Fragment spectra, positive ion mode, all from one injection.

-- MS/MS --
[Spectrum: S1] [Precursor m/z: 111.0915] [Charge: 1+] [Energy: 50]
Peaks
42.0337: 8 "C2H4N+ (C4H7N lost)";
45.9323: 6;
70.0651: 197 "C4H8N+ (C2H3N lost)";
96.0677: 6;
100.9795: 6;
111.0916: 1000 "precursor"
Result: Ion formula C6H11N2+; adduct and structure open. Confidence 0.99. RT = 11.3 min

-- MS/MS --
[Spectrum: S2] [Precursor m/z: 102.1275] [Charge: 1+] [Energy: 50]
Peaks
46.0652: 94 "C2H8N+ (C4H8 lost)";
58.0651: 78 "C3H8N+ (C3H8 lost)";
72.0812: 32 "C4H10N+ (C2H6 lost)";
74.0964: 109 "C4H12N+ (C2H4 lost)";
102.1277: 1000 "precursor"
Result: Likely formula C6H15N ([M+H]+, ion C6H16N+). Class: Organonitrogen compounds. Confidence 0.96. RT = 11.3 min.
Structure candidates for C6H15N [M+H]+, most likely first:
47% Triethylamine, CCN(CC)CC
53% other

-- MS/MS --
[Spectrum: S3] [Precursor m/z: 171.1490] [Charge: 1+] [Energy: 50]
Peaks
46.0651: 770 "C2H8N+";
55.0541: 391 "C4H7+";
72.0443: 1000 "C3H6NO+ (C6H13N lost)";
83.0858: 331 "C6H11+ (C3H8N2O lost)";
89.0711: 359 "C3H9N2O+ (C6H10 lost)";
171.1502: 389 "precursor"
Result: Ion formula C9H19N2O+; adduct and structure open. Class: Organic carbonic acids and derivatives. Confidence 1.00. RT = 11.3 min

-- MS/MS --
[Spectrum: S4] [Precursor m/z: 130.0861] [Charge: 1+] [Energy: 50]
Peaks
41.0386: 137 "C3H5+ (C3H7NO2 lost)";
57.0699: 1000 "C4H9+ (C2H3NO2 lost)";
74.0963: 498 "C4H12N+ (C2O2 lost)";
84.0443: 357 "C4H6NO+ (C2H6O lost)";
84.0806: 305 "C5H10N+ (CH2O2 lost)";
130.0862: 206 "precursor"
Result: Likely formula C6H11NO2 ([M+H]+, ion C6H12NO2+). Confidence 0.95. RT = 11.3 min.
Structure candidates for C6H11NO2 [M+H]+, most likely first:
21% Pipecolic acid, O=C(O)C1CCCCN1
3% 2-imino-4-methylpentanoic acid, CC(C)CC(=N)C(=O)O
76% other

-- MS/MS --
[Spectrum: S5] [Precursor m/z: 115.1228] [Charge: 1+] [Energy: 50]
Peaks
44.0496: 44 "C2H6N+ (C4H9N lost)";
55.0541: 230 "C4H7+ (C2H8N2 lost)";
57.9981: 27;
70.0652: 86 "C4H8N+ (C2H7N lost)";
72.0807: 1000 "C4H10N+ (C2H5N lost)";
87.0919: 35;
98.0963: 32;
115.1231: 85 "precursor"
Result: Likely formula C6H14N2 ([M+H]+, ion C6H15N2+). Confidence 0.74. RT = 11.3 min.
Structure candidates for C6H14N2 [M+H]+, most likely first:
5% 2,4,5-trimethylimidazolidine, CC1NC(C)C(C)N1
4% 2-methyl-1,3-diazepane, CC1NCCCCN1
4% N'-ethenylbutane-1,4-diamine, C=CNCCCCN
3% 2-(aziridin-1-yl)-2-methylpropan-1-amine, CC(C)(CN)N1CC1
84% other

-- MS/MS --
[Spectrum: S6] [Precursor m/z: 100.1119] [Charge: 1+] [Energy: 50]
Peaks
55.0542: 242 "C4H7+ (C2H7N lost)";
61.0684: 56;
69.9383: 53;
83.0856: 150 "C6H11+ (NH3 lost)";
100.1120: 1000 "precursor"
Result: Ion formula C6H14N+; adduct and structure open. Class: Organonitrogen compounds. Confidence 1.00. RT = 11.3 min

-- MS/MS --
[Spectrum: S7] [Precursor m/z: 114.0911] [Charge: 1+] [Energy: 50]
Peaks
43.0178: 72 "C2H3O+ (C4H9N lost)";
44.0494: 1000 "C2H6N+ (C4H6O lost)";
58.0652: 80 "C3H8N+ (C3H4O lost)";
72.0807: 218 "C4H10N+ (C2H2O lost)";
86.0601: 103 "C4H8NO+ (C2H4 lost)";
86.0711: 99;
114.0911: 308 "precursor"
Result: Ion formula C6H12NO+; adduct and structure open. Confidence 0.97. RT = 11.3 min

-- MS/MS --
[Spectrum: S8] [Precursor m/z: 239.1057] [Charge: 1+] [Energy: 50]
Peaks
88.0755: 198 "C4H10NO+";
89.0598: 1000 "C4H9O2+";
105.0615: 182;
131.1181: 281 "C6H15N2O+ (piece *N1CCN(CCO)CC1)";
239.1063: 931 "precursor"
Result: [M+H]+ of C8H18N2O4S: 4-(2-Hydroxyethyl)-1-piperazineethanesulfonic acid, O=S(=O)(O)CCN1CCN(CCO)CC1. Confidence 0.93. RT = 11.3 min.
Structure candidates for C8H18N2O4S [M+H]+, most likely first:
93% 4-(2-Hydroxyethyl)-1-piperazineethanesulfonic acid, O=S(=O)(O)CCN1CCN(CCO)CC1
7% other

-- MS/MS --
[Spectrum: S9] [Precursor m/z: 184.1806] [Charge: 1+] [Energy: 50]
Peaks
64.0163: 254;
72.0809: 1000 "C4H10N+";
86.0966: 489 "C5H12N+ (C5H10N2 lost)";
96.0809: 408 "C6H10N+ (C4H12N2 lost)";
113.1073: 324 "C6H13N2+ (C4H9N lost)";
132.9364: 246;
150.8119: 241
Result: Ion formula C10H22N3+; adduct and structure open. Confidence 1.00. RT = 11.3 min

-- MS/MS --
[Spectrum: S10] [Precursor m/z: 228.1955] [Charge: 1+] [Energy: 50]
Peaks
63.9842: 685;
81.0697: 738 "C6H9+";
88.9582: 764;
95.0859: 1000 "C7H11+";
110.0596: 610 "C6H8NO+";
208.2081: 693
Result: Ion formula C13H26NO2+; adduct and structure open. Confidence 0.99. RT = 11.3 min.
Structure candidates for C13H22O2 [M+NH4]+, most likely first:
19% Neryl propionate, CCC(=O)OCC=C(C)CCC=C(C)C
5% 1,5-Dimethyl-1-vinylhex-4-enyl propionate, C=CC(C)(CCC=C(C)C)OC(=O)CC
76% other

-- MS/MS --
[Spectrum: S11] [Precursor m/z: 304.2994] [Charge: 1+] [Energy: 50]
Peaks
58.0650: 319 "C3H8N+";
76.9544: 25;
91.0541: 1000 "C7H7+";
212.2377: 218 "C14H30N+ (C7H8 lost)";
304.2996: 692 "precursor"
Result: Benzododecinium, CCCCCCCCCCCC[N+](C)(C)Cc1ccccc1 or a close isomer (C21H38N, [M]+). Class: Benzene and substituted derivatives. Confidence 0.97. RT = 11.3 min.
Structure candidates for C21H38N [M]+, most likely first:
97% Benzododecinium, CCCCCCCCCCCC[N+](C)(C)Cc1ccccc1
3% other

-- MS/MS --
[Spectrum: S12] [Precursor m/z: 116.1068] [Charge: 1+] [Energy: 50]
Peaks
42.0337: 68 "C2H4N+ (C4H10O lost)";
70.0651: 1000 "C4H8N+ (C2H6O lost)";
72.0806: 324 "C4H10N+ (C2H4O lost)";
73.0842: 76;
98.0967: 93 "C6H12N+ (H2O lost)";
116.1077: 91 "precursor"
Result: Ion formula C6H14NO+; adduct and structure open. Confidence 1.00. RT = 11.3 min

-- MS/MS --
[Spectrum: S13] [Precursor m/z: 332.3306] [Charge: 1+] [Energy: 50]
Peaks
58.0650: 402 "C3H8N+";
91.0541: 1000 "C7H7+";
240.2687: 206 "C16H34N+ (C7H8 lost)";
332.3310: 612 "precursor"
Result: Ion formula C23H42N+; adduct and structure open. Class: Benzene and substituted derivatives. Confidence 1.00. RT = 11.3 min

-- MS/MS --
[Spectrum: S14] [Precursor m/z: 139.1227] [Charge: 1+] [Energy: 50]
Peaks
42.0338: 49 "C2H4N+ (C6H11N lost)";
70.0651: 62 "C4H8N+ (C4H7N lost)";
90.0035: 32;
92.1104: 99;
94.0797: 40;
98.0964: 79 "C6H12N+ (C2H3N lost)";
111.0919: 137 "C6H11N2+ (C2H4 lost)";
121.0399: 95;
139.1228: 1000 "precursor"
Result: Ion formula C8H15N2+; adduct and structure open. Confidence 0.99. RT = 11.3 min

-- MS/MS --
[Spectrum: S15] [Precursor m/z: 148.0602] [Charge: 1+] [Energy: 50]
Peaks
84.0442: 1000 "C4H6NO+ (CH2O2 + H2O lost)";
102.0550: 328 "C4H8NO2+ (CH2O2 lost)";
102.1308: 63;
126.9277: 63;
130.0506: 129 "C5H8NO3+ (H2O lost)";
148.0601: 95 "precursor"
Result: [M+H]+ of C5H9NO4: glutamic acid, NC(CCC(=O)O)C(=O)O. Class: Carboxylic acids and derivatives. Confidence 0.92. RT = 11.3 min.
Structure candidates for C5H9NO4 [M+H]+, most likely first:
92% glutamic acid, NC(CCC(=O)O)C(=O)O
8% other

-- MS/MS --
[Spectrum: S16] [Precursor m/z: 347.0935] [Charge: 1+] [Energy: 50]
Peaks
70.0651: 135 "C4H8N+";
84.0809: 183 "C5H10N+";
97.0759: 80 "C5H9N2+";
112.0997: 242;
120.0115: 50 "C3H6NO2S+";
192.0569: 71;
196.0645: 68 "C6H14NO4S+";
221.0945: 123 "C8H17N2O3S+";
239.1057: 138 "C8H19N2O4S+";
347.0944: 1000 "precursor"
Result: Likely formula C10H22N2O7S2 ([M+H]+, ion C10H23N2O7S2+). Class: Diazinanes. Confidence 0.97. RT = 11.3 min.
Structure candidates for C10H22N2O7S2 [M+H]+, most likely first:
21% O=S(=O)(O)CCOCCN1CCN(CCS(=O)(=O)O)CC1 (in silico)
5% O=S(=O)(O)CCOS(=O)(=O)CCN1CCN(CCO)CC1
74% other

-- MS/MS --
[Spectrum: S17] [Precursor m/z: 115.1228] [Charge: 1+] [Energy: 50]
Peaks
44.0495: 51 "C2H6N+ (C4H9N lost)";
55.0541: 211 "C4H7+ (C2H8N2 lost)";
70.0653: 71 "C4H8N+ (C2H7N lost)";
72.0807: 1000 "C4H10N+ (C2H5N lost)";
87.0919: 35;
98.0964: 50 "C6H12N+ (NH3 lost)";
115.1231: 102 "precursor"
Result: Likely formula C6H14N2 ([M+H]+, ion C6H15N2+). Confidence 0.74. RT = 11.4 min.
Structure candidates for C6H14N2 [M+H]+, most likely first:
5% 2,4,5-trimethylimidazolidine, CC1NC(C)C(C)N1
4% 2-methyl-1,3-diazepane, CC1NCCCCN1
4% N'-ethenylbutane-1,4-diamine, C=CNCCCCN
3% 2-(aziridin-1-yl)-2-methylpropan-1-amine, CC(C)(CN)N1CC1
84% other

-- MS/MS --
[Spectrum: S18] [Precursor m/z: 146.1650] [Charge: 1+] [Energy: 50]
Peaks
58.0652: 102 "C3H8N+ (C4H12N2 lost)";
72.0807: 1000 "C4H10N+ (piece *CCCCN)";
84.0810: 104;
95.0200: 58;
112.1123: 154;
129.1387: 87 "C7H17N2+ (NH3 lost)";
146.1658: 126 "precursor"
Result: spermidine, C7H19N3, [M+H]+, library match (level 2). SMILES NCCCCNCCCN Regioisomers cannot be ruled out by MS2. (Organic nitrogen compounds / Organonitrogen compounds). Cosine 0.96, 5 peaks. RT = 11.4 min

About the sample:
MS platform: Thermo Orbitrap Exploris 240
Sample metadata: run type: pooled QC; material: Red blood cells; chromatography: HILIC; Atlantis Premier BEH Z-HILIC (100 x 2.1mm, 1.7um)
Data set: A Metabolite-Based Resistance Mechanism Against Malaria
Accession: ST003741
